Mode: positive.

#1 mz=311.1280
	105.0693 (5) <C8H9+>
	125.0956 (12) <C8H13O+>
	133.0645 (5) <C9H9O+>
	137.0593 (66) <C8H9O2+>
	155.0486 (7) <C11H7O+>
	159.0800 (9) <C11H11O+>
	161.0593 (7) <C10H9O2+>
	187.0750 (18) <C12H11O2+>
	190.0774 (7)
	191.0852 (54) <C15H11+>
	208.0876 (6)
	218.0722 (15) <C16H10O+•>
	219.0801 (100) <C16H11O+>
	220.0881 (11) <C16H12O+•>
	235.0749 (6) <C16H11O2+>
	236.0831 (21) <C16H12O2+•>
	247.0751 (31) <C17H11O2+>
	248.0826 (5)
	251.1065 (97) <C17H15O2+>
	253.0856 (6) <C16H13O3+>
	261.0911 (5)
	264.0780 (16) <C17H12O3+•>
	265.0861 (6)
	279.1016 (20)
	280.1091 (5)
	281.0807 (17) <C17H13O4+>
	296.1044 (15)
	311.1281 (6) <C19H19O4+ (precursor)>
ID: The ion is C19H19O4+. Eluted at 10.6 min.

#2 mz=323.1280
	105.0692 (6) <C8H9+>
	133.0642 (9) <C9H9O+>
	137.0592 (72) <C8H9O2+>
	146.0351 (7)
	161.0594 (64) <C10H9O2+>
	199.0750 (35) <C13H11O2+>
	202.0771 (9)
	203.0854 (39) <C16H11+>
	220.0879 (14) <C16H12O+•>
	231.0803 (100) <C17H11O+>
	232.0883 (16) <C17H12O+•>
	233.0418 (19)
	235.1125 (8)
	247.0751 (7) <C17H11O2+>
	248.0833 (51)
	258.0669 (9)
	259.0753 (73) <C18H11O2+>
	260.0833 (51)
	263.1066 (63) <C18H15O2+>
	275.0692 (6) <C18H11O3+>
	276.0782 (59)
	277.0860 (31)
	280.1097 (7)
	291.1017 (87)
	292.1090 (13) <C19H16O3+•>
	293.0817 (18)
	308.1045 (15)
	323.1287 (7) <C20H19O4+ (precursor)>
ID: The ion is C20H19O4+. Eluted at 10.6 min.

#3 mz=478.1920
	85.0279 (9) <C4H5O2+>
	93.0695 (17) <C7H9+>
	107.0488 (5) <C7H7O+>
	107.0849 (7) <C8H11+>
	109.0284 (5) <C6H5O2+>
	109.0644 (11) <C7H9O+>
	121.0644 (19) <C8H9O+>
	127.0386 (11) <C6H7O3+>
	127.0751 (6) <C7H11O2+>
	133.1006 (11) <C10H13+>
	135.0799 (11) <C9H11O+>
	135.1164 (19) <C10H15+>
	145.0486 (4) <C6H9O4+>
	147.1165 (16) <C11H15+>
	153.0900 (5) <C9H13O2+>
	157.1005 (10) <C12H13+>
	161.1316 (4) <C12H17+>
	171.1166 (20) <C13H15+>
	173.0956 (10) <C12H13O+>
	175.1112 (18) <C12H15O+>
	177.1266 (9) <C12H17O+>
	189.1271 (30) <C13H17O+>
	199.1116 (33) <C14H15O+>
	207.1374 (32) <C13H19O2+>
	217.1219 (100) <C14H17O2+>
	235.1326 (97) <C14H19O3+>
	253.1436 (7)
	370.3754 (4)
ID: Best ion formula, uncertain: C20H32NO12+. Eluted at 10.6 min.

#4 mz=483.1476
	117.0672 (6)
	126.9995 (17) <C3H4NaO4+>
	142.1145 (6)
	231.1353 (18) <C13H20NaO2+>
	275.1250 (86) <C14H20NaO4+>
	289.0535 (13) <C11H13O9+>
	291.1575 (14) <C17H23O4+>
	293.1364 (37) <C16H21O5+>
	321.1655 (9) <C16H26NaO5+>
	325.1762 (6)
	335.1463 (100) <C16H24NaO6+>
	344.9493 (6)
	353.1585 (14) <C18H25O7+>
	365.0898 (6)
	379.1371 (51) <C19H23O8+>
	397.1438 (11)
ID: C20H28NaO12+; most likely C20H28O12 as [M+Na]+. No structure assigned. Eluted at 10.6 min.

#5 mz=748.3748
	85.0279 (19) <C4H5O2+>
	87.0071 (5) <C3H3O3+>
	97.0279 (9) <C5H5O2+>
	99.0438 (5) <C5H7O2+>
	105.0177 (24) <C3H5O4+>
	109.0279 (17) <C6H5O2+>
	127.0385 (37) <C6H7O3+>
	145.0488 (13) <C6H9O4+>
	159.0285 (10) <C6H7O5+>
	161.1319 (6) <C12H17+>
	175.1477 (12) <C13H19+>
	213.0389 (7) <C9H9O6+>
	231.0493 (12) <C9H11O7+>
	257.2261 (100) <C19H29+>
	257.2569 (6)
	275.2369 (21) <C19H31O+>
	285.2231 (4)
	303.2314 (4)
	321.2418 (15) <C20H33O3+>
	367.6663 (4)
	518.5244 (4)
	550.7313 (4)
	551.2874 (5) <C22H47O15+>
	634.8447 (4)
ID: C35H58NO16+; most likely C35H54O16 as [M+NH4]+. No structure assigned. Eluted at 10.7 min.

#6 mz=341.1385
	105.0693 (5) <C8H9+>
	133.0644 (8) <C9H9O+>
	137.0593 (100) <C8H9O2+>
	147.0801 (7) <C10H11O+>
	159.0799 (5) <C11H11O+>
	161.0594 (16) <C10H9O2+>
	175.0750 (43) <C11H11O2+>
	187.0749 (14) <C12H11O2+>
	191.0852 (11) <C15H11+>
	199.0749 (14) <C13H11O2+>
	203.0852 (9) <C16H11+>
	218.0722 (4)
	219.0800 (27) <C16H11O+>
	231.0802 (17) <C17H11O+>
	236.0827 (4)
	247.0754 (12) <C17H11O2+>
	248.0831 (12) <C17H12O2+•>
	251.1066 (41) <C17H15O2+>
	259.0754 (9) <C18H11O2+>
	260.0831 (6)
	263.1066 (10) <C18H15O2+>
	264.0779 (5)
	265.0857 (4) <C17H13O3+>
	276.0779 (8)
	277.0859 (9) <C18H13O3+>
	279.1016 (12)
	291.1016 (10)
	292.1096 (5)
ID: The ion is C20H21O5+. Eluted at 10.7 min.
Possible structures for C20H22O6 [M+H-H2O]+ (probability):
Dehydrodiconiferyl alcohol, COc1cc(C2Oc3c(OC)cc(C=CCO)cc3C2CO)ccc1O, p=10%
COc1cc(C2Oc3cc(C=CCO)cc(OC)c3C2CO)ccc1O, p=3%
not listed, p=87%

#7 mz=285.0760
	193.0642 (1)
	221.0593 (1)
	225.0911 (1)
	242.0289 (1)
	242.0569 (15) <C14H10O4+•>
	253.0857 (1)
	270.0520 (20) <C15H10O5+•>
	270.0854 (1)
	285.0754 (100) <C16H13O5+ (precursor)>
ID: The ion is C16H13O5+. Eluted at 10.7 min.

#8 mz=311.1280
	105.0693 (5) <C8H9+>
	121.0642 (5) <C8H9O+>
	133.0641 (5) <C9H9O+>
	137.0593 (62) <C8H9O2+>
	149.0593 (6) <C9H9O2+>
	155.0487 (6) <C11H7O+>
	159.0801 (9) <C11H11O+>
	161.0596 (7) <C10H9O2+>
	187.0750 (16) <C12H11O2+>
	190.0774 (8)
	191.0852 (49) <C15H11+>
	208.0883 (6)
	218.0719 (15) <C16H10O+•>
	219.0799 (96) <C16H11O+>
	220.0878 (10)
	233.0969 (4)
	235.0751 (5) <C16H11O2+>
	236.0827 (24) <C16H12O2+•>
	247.0748 (31) <C17H11O2+>
	248.0826 (6)
	251.1062 (100) <C17H15O2+>
	264.0777 (16) <C17H12O3+•>
	265.0847 (5) <C17H13O3+>
	279.1012 (18) <C18H15O3+>
	280.1082 (5)
	281.0804 (13) <C17H13O4+>
	296.1036 (16) <C18H16O4+•>
	311.1272 (6) <C19H19O4+ (precursor)>
ID: The ion is C19H19O4+. Eluted at 10.7 min.

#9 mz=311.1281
	93.0693 (6) <C7H9+>
	105.0697 (5) <C8H9+>
	107.0487 (7) <C7H7O+>
	121.0645 (6) <C8H9O+>
	133.0646 (6) <C9H9O+>
	137.0593 (73) <C8H9O2+>
	149.0587 (8) <C9H9O2+>
	159.0802 (7) <C11H11O+>
	161.0589 (6) <C10H9O2+>
	187.0750 (16) <C12H11O2+>
	190.0774 (9)
	191.0852 (52) <C15H11+>
	218.0724 (13) <C16H10O+•>
	219.0801 (94) <C16H11O+>
	220.0872 (9)
	233.0961 (12) <C17H13O+>
	236.0826 (26) <C16H12O2+•>
	247.0753 (33) <C17H11O2+>
	251.1064 (100) <C17H15O2+>
	253.0858 (5) <C16H13O3+>
	261.0899 (8) <C18H13O2+>
	264.0776 (22) <C17H12O3+•>
	265.0849 (6) <C17H13O3+>
	279.1021 (22)
	280.1086 (6)
	281.0808 (17) <C17H13O4+>
	296.1036 (18) <C18H16O4+•>
	311.1270 (9) <C19H19O4+ (precursor)>
ID: The ion is C19H19O4+. Eluted at 10.7 min.

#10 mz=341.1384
	129.0691 (5) <C10H9+>
	133.0647 (9) <C9H9O+>
	137.0227 (9) <C7H5O3+>
	137.0592 (100) <C8H9O2+>
	147.0804 (7) <C10H11O+>
	161.0592 (17) <C10H9O2+>
	175.0749 (39) <C11H11O2+>
	187.0749 (22) <C12H11O2+>
	191.0853 (10) <C15H11+>
	199.0751 (13) <C13H11O2+>
	203.0849 (10) <C16H11+>
	219.0801 (28) <C16H11O+>
	231.0802 (17) <C17H11O+>
	236.0827 (6)
	247.0742 (10) <C17H11O2+>
	248.0826 (16) <C17H12O2+•>
	251.1064 (43) <C17H15O2+>
	259.0749 (12) <C18H11O2+>
	263.1066 (12) <C18H15O2+>
	264.0779 (6)
	276.0786 (9)
	277.0859 (10) <C18H13O3+>
	279.1014 (13) <C18H15O3+>
	280.1087 (5)
	291.1017 (11)
	292.1089 (5)
	296.1040 (8)
	299.0555 (15)
ID: The ion is C20H21O5+. Eluted at 10.8 min.

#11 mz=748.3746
	97.0279 (8) <C5H5O2+>
	127.0385 (21) <C6H7O3+>
	145.0494 (10) <C6H9O4+>
	161.1326 (8) <C12H17+>
	175.1478 (11) <C13H19+>
	193.1580 (6) <C13H21O+>
	231.0497 (16) <C9H11O7+>
	257.2262 (100) <C19H29+>
	275.2368 (29) <C19H31O+>
	285.2222 (11)
	303.2324 (11)
	321.2423 (73) <C20H33O3+>
	573.4405 (5)
	586.7868 (6)
ID: C35H58NO16+; most likely C35H54O16 as [M+NH4]+. No structure assigned. Eluted at 10.8 min.

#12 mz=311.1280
	105.0695 (5) <C8H9+>
	121.0639 (5) <C8H9O+>
	133.0644 (6) <C9H9O+>
	137.0592 (65) <C8H9O2+>
	155.0489 (5) <C11H7O+>
	159.0804 (7) <C11H11O+>
	161.0589 (6) <C10H9O2+>
	187.0751 (16) <C12H11O2+>
	190.0773 (5)
	191.0853 (48) <C15H11+>
	218.0727 (12) <C16H10O+•>
	219.0800 (82) <C16H11O+>
	220.0877 (9)
	235.0757 (5)
	236.0827 (23) <C16H12O2+•>
	246.0679 (6)
	247.0751 (27) <C17H11O2+>
	248.0836 (6)
	251.1064 (100) <C17H15O2+>
	253.0865 (7)
	261.0900 (6) <C18H13O2+>
	264.0781 (14) <C17H12O3+•>
	265.0857 (6) <C17H13O3+>
	268.1093 (5)
	279.1012 (17) <C18H15O3+>
	281.0812 (18)
	296.1037 (14) <C18H16O4+•>
	311.1295 (6) <C19H19O4+ (precursor)>
ID: The ion is C19H19O4+. Eluted at 10.8 min.

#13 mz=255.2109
	81.0697 (10) <C6H9+>
	91.0540 (7) <C7H7+>
	93.0697 (16) <C7H9+>
	95.0853 (21) <C7H11+>
	105.0697 (19) <C8H9+>
	107.0853 (17) <C8H11+>
	109.1011 (8) <C8H13+>
	117.0697 (7) <C9H9+>
	119.0853 (14) <C9H11+>
	121.1010 (13) <C9H13+>
	131.0853 (28) <C10H11+>
	133.1010 (14) <C10H13+>
	135.1167 (11) <C10H15+>
	143.0854 (12) <C11H11+>
	145.1010 (21) <C11H13+>
	147.1166 (17) <C11H15+>
	149.1324 (14) <C11H17+>
	157.1010 (14) <C12H13+>
	159.1166 (27) <C12H15+>
	161.1324 (20) <C12H17+>
	171.1168 (10) <C13H15+>
	173.1324 (59) <C13H17+>
	175.1481 (13) <C13H19+>
	185.1323 (59) <C14H17+>
	187.1478 (7) <C14H19+>
	199.1480 (39) <C15H19+>
	213.1634 (14) <C16H21+>
	255.2105 (100) <C19H27+ (precursor)>
ID: The ion is C19H27+. Eluted at 10.8 min.

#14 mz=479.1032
	81.0331 (30) <C5H5O+>
	83.0490 (8) <C5H7O+>
	85.0279 (37) <C4H5O2+>
	87.0073 (11) <C3H3O3+>
	97.0278 (9) <C5H5O2+>
	99.0435 (19) <C5H7O2+>
	109.0278 (59) <C6H5O2+>
	111.0435 (9) <C6H7O2+>
	123.0435 (4) <C7H7O2+>
	127.0385 (100) <C6H7O3+>
	129.0182 (6) <C5H5O4+>
	133.1004 (5) <C10H13+>
	145.0493 (8) <C6H9O4+>
	151.0387 (7) <C8H7O3+>
	169.0493 (15) <C8H9O4+>
	171.0285 (9) <C7H7O5+>
	175.1481 (5)
	187.0595 (17) <C8H11O5+>
	189.0386 (9) <C7H9O6+>
	213.0390 (12) <C9H9O6+>
	231.0483 (6) <C9H11O7+>
	236.1368 (6)
	398.1768 (5)
ID: Best ion formula, uncertain: C18H23O15+. Eluted at 10.8 min.

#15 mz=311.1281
	121.0643 (6) <C8H9O+>
	129.0687 (6) <C10H9+>
	137.0592 (75) <C8H9O2+>
	145.0644 (7) <C10H9O+>
	155.0485 (6) <C11H7O+>
	159.0799 (6) <C11H11O+>
	161.0595 (11) <C10H9O2+>
	187.0751 (17) <C12H11O2+>
	190.0775 (10)
	191.0849 (51) <C15H11+>
	215.0851 (9) <C17H11+>
	218.0719 (14) <C16H10O+•>
	219.0800 (100) <C16H11O+>
	220.0885 (8)
	233.0952 (16) <C17H13O+>
	235.0747 (8) <C16H11O2+>
	236.0828 (24) <C16H12O2+•>
	247.0751 (32) <C17H11O2+>
	251.1065 (97) <C17H15O2+>
	253.0839 (5)
	261.0905 (9) <C18H13O2+>
	264.0780 (13) <C17H12O3+•>
	265.0860 (9) <C17H13O3+>
	279.1016 (20) <C18H15O3+>
	280.1086 (6)
	281.0804 (19) <C17H13O4+>
	296.1044 (18)
	311.1270 (6) <C19H19O4+ (precursor)>
ID: The ion is C19H19O4+. Eluted at 10.9 min.

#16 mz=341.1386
	105.0694 (6) <C8H9+>
	133.0640 (10) <C9H9O+>
	137.0593 (100) <C8H9O2+>
	149.0593 (7) <C9H9O2+>
	159.0798 (7) <C11H11O+>
	161.0594 (20) <C10H9O2+>
	175.0749 (42) <C11H11O2+>
	187.0749 (24) <C12H11O2+>
	191.0854 (13) <C15H11+>
	199.0751 (18) <C13H11O2+>
	203.0853 (10) <C16H11+>
	219.0798 (30) <C16H11O+>
	220.0870 (7)
	231.0805 (17) <C17H11O+>
	247.0750 (14) <C17H11O2+>
	248.0829 (13) <C17H12O2+•>
	249.0916 (9)
	251.1064 (47) <C17H15O2+>
	259.0753 (14) <C18H11O2+>
	263.1072 (13)
	276.0781 (10) <C18H12O3+•>
	277.0854 (15) <C18H13O3+>
	279.1013 (13) <C18H15O3+>
	281.0814 (7)
	281.1181 (8)
	291.1016 (13)
	292.1081 (9)
	296.1059 (7)
ID: The ion is C20H21O5+. Eluted at 10.9 min.

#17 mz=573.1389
	137.0227 (5) <C7H5O3+>
	269.0806 (3)
	325.0273 (4)
	325.0701 (83) <C18H13O6+>
	379.0790 (3)
	403.0781 (4)
	406.0678 (3)
	409.0899 (7) <C22H17O8+>
	417.0964 (17) <C24H17O7+>
	421.0912 (100) <C23H17O8+>
	537.1174 (6) <C31H21O9+>
	555.1279 (70) <C31H23O10+>
	573.1382 (60) <C31H25O11+ (precursor)>
ID: Best ion formula, uncertain: C31H25O11+. Eluted at 11.0 min.

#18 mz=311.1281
	133.0642 (8) <C9H9O+>
	137.0591 (65) <C8H9O2+>
	149.0596 (5) <C9H9O2+>
	155.0481 (6) <C11H7O+>
	159.0792 (9) <C11H11O+>
	161.0588 (8) <C10H9O2+>
	187.0750 (16) <C12H11O2+>
	190.0771 (6)
	191.0850 (50) <C15H11+>
	208.0880 (6)
	218.0717 (13) <C16H10O+•>
	219.0800 (86) <C16H11O+>
	220.0876 (10)
	235.0757 (5)
	236.0826 (22) <C16H12O2+•>
	246.0652 (5)
	247.0750 (29) <C17H11O2+>
	248.0825 (5)
	250.1003 (5)
	251.1064 (100) <C17H15O2+>
	253.0854 (6) <C16H13O3+>
	264.0778 (18) <C17H12O3+•>
	268.1096 (5)
	279.1017 (19)
	280.1096 (5)
	281.0809 (18)
	296.1042 (12) <C18H16O4+•>
	311.1263 (5) <C19H19O4+ (precursor)>
ID: The ion is C19H19O4+. Eluted at 11.0 min.

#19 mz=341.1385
	133.0642 (8) <C9H9O+>
	137.0592 (100) <C8H9O2+>
	147.0802 (5) <C10H11O+>
	159.0804 (5) <C11H11O+>
	161.0593 (12) <C10H9O2+>
	175.0749 (39) <C11H11O2+>
	187.0749 (12) <C12H11O2+>
	191.0853 (10) <C15H11+>
	199.0749 (12) <C13H11O2+>
	203.0851 (10) <C16H11+>
	219.0801 (29) <C16H11O+>
	220.0879 (5)
	231.0802 (16) <C17H11O+>
	236.0824 (5)
	247.0750 (10) <C17H11O2+>
	248.0826 (10)
	251.1064 (42) <C17H15O2+>
	259.0752 (10) <C18H11O2+>
	260.0832 (5)
	263.1061 (9) <C18H15O2+>
	264.0771 (5)
	265.0854 (4) <C17H13O3+>
	276.0774 (6)
	277.0855 (9) <C18H13O3+>
	279.1011 (10) <C18H15O3+>
	291.1017 (11)
	292.1095 (5)
	296.1039 (5)
ID: The ion is C20H21O5+. Eluted at 11.0 min.

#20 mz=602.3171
	81.0330 (5) <C5H5O+>
	85.0280 (10) <C4H5O2+>
	97.0277 (18) <C5H5O2+>
	99.0438 (5) <C5H7O2+>
	105.0177 (7) <C3H5O4+>
	106.0708 (3)
	127.0384 (44) <C6H7O3+>
	145.0488 (16) <C6H9O4+>
	147.1165 (5) <C11H15+>
	173.1313 (7) <C13H17+>
	191.1425 (10) <C13H19O+>
	231.0497 (33) <C9H11O7+>
	255.2103 (100) <C19H27+>
	273.2208 (47) <C19H29O+>
	283.2060 (11)
	301.2157 (14) <C20H29O2+>
	319.2260 (27) <C20H31O3+>
	331.7241 (4)
	337.2372 (37)
	371.2865 (4)
	441.6714 (4)
	480.8467 (4)
	560.0863 (4)
ID: C29H48NO12+; most likely C29H44O12 as [M+NH4]+. No structure assigned. Eluted at 11.0 min.

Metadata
Sample origin: Sorghum bicolor
Mass spectrometer: Orbitrap Fusion
Method: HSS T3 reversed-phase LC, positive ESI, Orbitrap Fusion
Material: root
Strain: accession PI29
Project: Sorghum Root Metabolomics
Keywords: Sorghum, root, plant
MassIVE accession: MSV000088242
